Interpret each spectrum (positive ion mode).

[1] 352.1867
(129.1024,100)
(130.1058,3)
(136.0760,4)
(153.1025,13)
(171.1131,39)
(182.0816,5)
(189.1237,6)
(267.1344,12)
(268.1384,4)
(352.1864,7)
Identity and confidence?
Likely formula C17H25N3O5 ([M+H]+, ion C17H26N3O5+). Class: Carboxylic acids and derivatives. It comes off at 0.6 min.
Annotated peaks: 352.1864 = C17H26N3O5+ precursor | 267.1344 = C13H19N2O4+ (C4H7NO lost) | 189.1237 = C8H17N2O3+ | 182.0816 = C9H12NO3+ | 171.1131 = C8H15N2O2+ | 153.1025 = C8H13N2O+ | 129.1024 = C6H13N2O+

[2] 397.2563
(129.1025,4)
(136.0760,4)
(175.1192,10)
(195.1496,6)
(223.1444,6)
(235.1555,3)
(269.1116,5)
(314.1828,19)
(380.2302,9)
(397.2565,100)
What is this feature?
Likely formula C18H32N6O4 ([M+H]+, ion C18H33N6O4+). It comes off at 0.6 min.
Annotated peaks: 397.2565 = C18H33N6O4+ precursor | 380.2302 = C18H30N5O4+ (NH3 lost) | 314.1828 = C13H24N5O4+ (C5H9N lost) | 269.1116 = C10H15N5O4+• | 235.1555 = C12H19N4O+ | 223.1444 = C12H19N2O2+ | 195.1496 = C11H19N2O+ | 175.1192 = C6H15N4O2+ | 136.0760 = C8H10NO+ | 129.1025 = C6H13N2O+

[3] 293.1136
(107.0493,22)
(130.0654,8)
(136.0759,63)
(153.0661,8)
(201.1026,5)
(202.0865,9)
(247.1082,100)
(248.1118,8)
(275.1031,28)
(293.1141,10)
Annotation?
Likely formula C14H16N2O5 ([M+H]+, ion C14H17N2O5+). It comes off at 0.6 min.
Annotated peaks: 293.1141 = C14H17N2O5+ precursor | 275.1031 = C14H15N2O4+ (H2O lost) | 247.1082 = C13H15N2O3+ (CH2O2 lost) | 202.0865 = C12H12NO2+ (C2H5NO3 lost) | 201.1026 = C12H13N2O+ (C2H4O4 lost) | 153.0661 = C7H9N2O2+ | 136.0759 = C8H10NO+ | 130.0654 = C9H8N+ | 107.0493 = C7H7O+
Ranked candidates for C14H16N2O5 [M+H]+: O=C(O)CCC1NC(=O)C(Cc2ccc(O)cc2)NC1=O (in silico) (0.17) | none of these (0.83)

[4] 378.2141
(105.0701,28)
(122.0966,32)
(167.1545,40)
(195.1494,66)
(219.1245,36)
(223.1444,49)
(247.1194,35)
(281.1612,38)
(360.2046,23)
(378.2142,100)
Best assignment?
Tentative composition C18H28N5O4+. It comes off at 0.6 min.
Annotated peaks: 378.2142 = C18H28N5O4+ precursor | 360.2046 = C18H26N5O3+ (H2O lost) | 281.1612 = C13H21N4O3+ (C5H7NO lost) | 247.1194 = C12H15N4O2+ | 223.1444 = C12H19N2O2+ | 219.1245 = C11H15N4O+ | 195.1494 = C11H19N2O+ | 167.1545 = C10H19N2+ | 122.0966 = C8H12N+ | 105.0701 = C8H9+

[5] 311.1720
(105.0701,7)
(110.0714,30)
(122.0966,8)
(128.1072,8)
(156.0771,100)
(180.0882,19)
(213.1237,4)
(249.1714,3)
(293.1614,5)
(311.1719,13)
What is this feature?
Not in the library, but it fragments like a known compound (CCCCC(=O)NC(Cc1c[nH]cn1)C(=O)O) offset by +71.0371 = +C3H5NO. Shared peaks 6, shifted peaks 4. That gives C14H22N4O4 ([M+H]+). Treat the relationship as a lead only. It comes off at 0.7 min.
Annotated peaks: 311.1719 = C14H23N4O4+ precursor | 293.1614 = C14H21N4O3+ (H2O lost) | 156.0771 = C6H10N3O2+ | 128.1072 = C7H14NO+ | 110.0714 = C5H8N3+

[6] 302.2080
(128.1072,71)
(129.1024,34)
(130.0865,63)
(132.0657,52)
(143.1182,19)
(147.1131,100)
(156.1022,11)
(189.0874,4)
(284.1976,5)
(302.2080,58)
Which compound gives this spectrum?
Likely formula C14H27N3O4 ([M+H]+, ion C14H28N3O4+). It comes off at 0.7 min.
Annotated peaks: 302.2080 = C14H28N3O4+ precursor | 284.1976 = C14H26N3O3+ (H2O lost) | 156.1022 = C8H14NO2+ | 147.1131 = C6H15N2O2+ | 143.1182 = C7H15N2O+ | 132.0657 = C5H10NO3+ | 130.0865 = C6H12NO2+ | 129.1024 = C6H13N2O+ | 128.1072 = C7H14NO+

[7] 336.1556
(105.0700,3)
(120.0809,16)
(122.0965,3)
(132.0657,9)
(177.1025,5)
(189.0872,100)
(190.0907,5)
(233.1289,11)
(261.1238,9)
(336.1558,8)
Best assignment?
Likely formula C16H21N3O5 ([M+H]+, ion C16H22N3O5+). Class: Carboxylic acids and derivatives. It comes off at 0.7 min.
Annotated peaks: 336.1558 = C16H22N3O5+ precursor | 261.1238 = C14H17N2O3+ (C2H5NO2 lost) | 233.1289 = C13H17N2O2+ | 189.0872 = C7H13N2O4+ | 177.1025 = C10H13N2O+ | 132.0657 = C5H10NO3+ | 120.0809 = C8H10N+
Ranked candidates for C16H21N3O5 [M+H]+: NC(Cc1ccccc1)C(=O)NCC(=O)N1CC(O)CC1C(=O)O (in silico) (0.14) | NC(Cc1ccccc1)C(=O)N1CC(O)CC1C(=O)NCC(=O)O (in silico) (0.06) | none of these (0.80)

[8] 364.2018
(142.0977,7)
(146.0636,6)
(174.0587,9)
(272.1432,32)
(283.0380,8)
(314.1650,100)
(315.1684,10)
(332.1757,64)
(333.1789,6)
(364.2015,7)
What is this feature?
C22H26N3O2+ fits the precursor and fragments; [M+H]+ of C22H25N3O2. Structure not assigned. It comes off at 0.8 min.
Annotated peaks: 364.2015 = C22H26N3O2+ precursor | 332.1757 = C21H22N3O+ (CH4O lost) | 314.1650 = C21H20N3+ (CH6O2 lost) | 272.1432 = C20H18N+ (C2H8N2O2 lost) | 142.0977 = C6H12N3O+

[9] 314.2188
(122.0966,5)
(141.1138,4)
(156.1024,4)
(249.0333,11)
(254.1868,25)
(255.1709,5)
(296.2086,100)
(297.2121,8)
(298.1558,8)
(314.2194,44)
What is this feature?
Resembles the [M+H]+ spectrum of Leupeptin analogue LVR (or VLR) (CC(=O)NC(CC(C)C)C(=O)NC(C(=O)NC(C=O)CCCN=C(N)N)C(C)C, m/z 413.2871); the precursor differs by -C5H9NO. (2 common, 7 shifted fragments) Ion C14H28N5O3+, neutral C14H27N5O3. Treat the relationship as a lead only. It comes off at 0.9 min.
Annotated peaks: 314.2194 = C14H28N5O3+ precursor | 296.2086 = C14H26N5O2+ (H2O lost) | 255.1709 = C13H23N2O3+ (CH5N3 lost) | 254.1868 = C13H24N3O2+ (CH4N2O lost) | 156.1024 = C8H14NO2+ | 141.1138 = C6H13N4+

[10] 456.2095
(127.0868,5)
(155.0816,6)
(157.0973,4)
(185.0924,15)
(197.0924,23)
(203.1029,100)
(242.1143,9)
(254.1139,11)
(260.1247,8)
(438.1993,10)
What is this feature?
Likely formula C19H29N5O8 ([M+H]+, ion C19H30N5O8+). It comes off at 0.9 min.
Annotated peaks: 438.1993 = C19H28N5O7+ (H2O lost) | 260.1247 = C10H18N3O5+ | 254.1139 = C11H16N3O4+ | 242.1143 = C10H16N3O4+ | 203.1029 = C8H15N2O4+ | 197.0924 = C9H13N2O3+ | 185.0924 = C8H13N2O3+ | 157.0973 = C7H13N2O2+ | 155.0816 = C7H11N2O2+ | 127.0868 = C6H11N2O+

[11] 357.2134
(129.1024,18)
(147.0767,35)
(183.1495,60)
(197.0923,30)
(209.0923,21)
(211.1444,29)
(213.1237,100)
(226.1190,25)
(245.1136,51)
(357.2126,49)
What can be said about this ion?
Likely formula C16H28N4O5 ([M+H]+, ion C16H29N4O5+). It comes off at 0.9 min.
Annotated peaks: 357.2126 = C16H29N4O5+ precursor | 245.1136 = C10H17N2O5+ | 226.1190 = C10H16N3O3+ | 213.1237 = C10H17N2O3+ | 211.1444 = C11H19N2O2+ | 209.0923 = C10H13N2O3+ | 197.0923 = C9H13N2O3+ | 183.1495 = C10H19N2O+ | 147.0767 = C5H11N2O3+ | 129.1024 = C6H13N2O+

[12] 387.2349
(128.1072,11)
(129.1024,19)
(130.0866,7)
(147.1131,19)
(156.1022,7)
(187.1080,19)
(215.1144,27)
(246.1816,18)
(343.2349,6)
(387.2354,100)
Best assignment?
Likely formula C16H30N6O5 ([M+H]+, ion C16H31N6O5+). Class: Polypeptides. It comes off at 1.1 min.
Annotated peaks: 387.2354 = C16H31N6O5+ precursor | 246.1816 = C11H24N3O3+ | 215.1144 = C8H15N4O3+ | 187.1080 = C8H15N2O3+ | 156.1022 = C8H14NO2+ | 147.1131 = C6H15N2O2+ | 130.0866 = C6H12NO2+ | 129.1024 = C6H13N2O+ | 128.1072 = C7H14NO+

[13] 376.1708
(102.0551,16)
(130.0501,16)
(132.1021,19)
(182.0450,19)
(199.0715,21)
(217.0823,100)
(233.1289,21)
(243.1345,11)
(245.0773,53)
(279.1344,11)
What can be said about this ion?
Likely formula C15H25N3O8 ([M+H]+, ion C15H26N3O8+). It comes off at 1.2 min.
Annotated peaks: 279.1344 = C14H19N2O4+ (CH7NO4 lost) | 245.0773 = C9H13N2O6+ | 243.1345 = C11H19N2O4+ | 233.1289 = C13H17N2O2+ | 217.0823 = C8H13N2O5+ | 199.0715 = C8H11N2O4+ | 182.0450 = C8H8NO4+ | 132.1021 = C6H14NO2+ | 130.0501 = C5H8NO3+ | 102.0551 = C4H8NO2+

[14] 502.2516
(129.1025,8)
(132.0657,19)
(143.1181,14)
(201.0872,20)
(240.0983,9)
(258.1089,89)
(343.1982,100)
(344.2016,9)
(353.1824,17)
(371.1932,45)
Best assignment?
Likely formula C21H35N5O9 ([M+H]+, ion C21H36N5O9+). It comes off at 1.2 min.
Annotated peaks: 371.1932 = C16H27N4O6+ | 353.1824 = C16H25N4O5+ | 343.1982 = C15H27N4O5+ | 258.1089 = C10H16N3O5+ | 240.0983 = C10H14N3O4+ | 201.0872 = C8H13N2O4+ | 143.1181 = C7H15N2O+ | 132.0657 = C5H10NO3+ | 129.1025 = C6H13N2O+

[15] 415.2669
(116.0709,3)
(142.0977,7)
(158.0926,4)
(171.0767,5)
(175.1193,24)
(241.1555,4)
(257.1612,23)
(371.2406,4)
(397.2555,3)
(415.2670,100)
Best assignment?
Likely formula C18H34N6O5 ([M+H]+, ion C18H35N6O5+). It comes off at 1.2 min.
Annotated peaks: 415.2670 = C18H35N6O5+ precursor | 397.2555 = C18H33N6O4+ (H2O lost) | 371.2406 = C16H31N6O4+ (C2H4O lost) | 257.1612 = C11H21N4O3+ | 241.1555 = C12H21N2O3+ | 175.1193 = C6H15N4O2+ | 171.0767 = C7H11N2O3+ | 158.0926 = C6H12N3O2+ | 142.0977 = C6H12N3O+ | 116.0709 = C5H10NO2+

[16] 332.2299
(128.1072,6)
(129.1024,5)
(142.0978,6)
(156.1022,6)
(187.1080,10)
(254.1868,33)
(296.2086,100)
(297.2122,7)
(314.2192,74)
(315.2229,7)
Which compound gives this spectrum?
The ion is C14H30N5O4+. Another ion of the same compound would help confirm this. It comes off at 1.3 min.
Annotated peaks: 314.2192 = C14H28N5O3+ (H2O lost) | 296.2086 = C14H26N5O2+ (2 H2O lost) | 254.1868 = C13H24N3O2+ (CH6N2O2 lost) | 187.1080 = C8H15N2O3+ | 156.1022 = C8H14NO2+ | 142.0978 = C6H12N3O+ | 129.1024 = C6H13N2O+ | 128.1072 = C7H14NO+

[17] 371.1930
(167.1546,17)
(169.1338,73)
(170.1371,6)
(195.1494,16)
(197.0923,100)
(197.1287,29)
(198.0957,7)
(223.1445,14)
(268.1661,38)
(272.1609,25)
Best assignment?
The ion is C16H27N4O6+. It comes off at 1.4 min.
Annotated peaks: 272.1609 = C12H22N3O4+ (C4H5NO2 lost) | 268.1661 = C13H22N3O3+ | 223.1445 = C12H19N2O2+ | 197.1287 = C10H17N2O2+ | 197.0923 = C9H13N2O3+ | 195.1494 = C11H19N2O+ | 169.1338 = C9H17N2O+ | 167.1546 = C10H19N2+

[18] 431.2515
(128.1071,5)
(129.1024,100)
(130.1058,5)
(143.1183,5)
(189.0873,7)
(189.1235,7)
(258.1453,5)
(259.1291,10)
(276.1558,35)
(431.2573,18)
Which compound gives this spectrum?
Likely formula C19H34N4O7 ([M+H]+, ion C19H35N4O7+). It comes off at 1.4 min.
Annotated peaks: 276.1558 = C11H22N3O5+ | 259.1291 = C11H19N2O5+ | 258.1453 = C11H20N3O4+ | 189.1235 = C8H17N2O3+ | 189.0873 = C7H13N2O4+ | 143.1183 = C7H15N2O+ | 129.1024 = C6H13N2O+ | 128.1071 = C7H14NO+

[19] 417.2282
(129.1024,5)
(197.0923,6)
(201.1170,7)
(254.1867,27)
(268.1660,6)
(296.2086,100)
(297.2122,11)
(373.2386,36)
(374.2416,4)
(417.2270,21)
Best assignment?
No confident match or formula. It comes off at 1.4 min.

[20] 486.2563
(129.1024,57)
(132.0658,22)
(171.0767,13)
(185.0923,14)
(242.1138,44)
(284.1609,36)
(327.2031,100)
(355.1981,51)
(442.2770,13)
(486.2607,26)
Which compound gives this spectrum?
Likely formula C21H35N5O8 ([M+H]+, ion C21H36N5O8+). It comes off at 1.5 min.
Annotated peaks: 486.2607 = C21H36N5O8+ precursor | 355.1981 = C16H27N4O5+ | 327.2031 = C15H27N4O4+ | 284.1609 = C13H22N3O4+ | 242.1138 = C10H16N3O4+ | 185.0923 = C8H13N2O3+ | 171.0767 = C7H11N2O3+ | 132.0658 = C5H10NO3+ | 129.1024 = C6H13N2O+

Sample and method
Organism: Bacillus sp. OK061
Acquired on: Q Exactive
Sample metadata: medium: R2A; extract: methanol-water (1:1); strain: Bacillus sp. OK061; method: C18 reverse phase, positive mode, Q Exactive; material: culture supernatant
Project: Populus trees 153 microbial isolates
Accession: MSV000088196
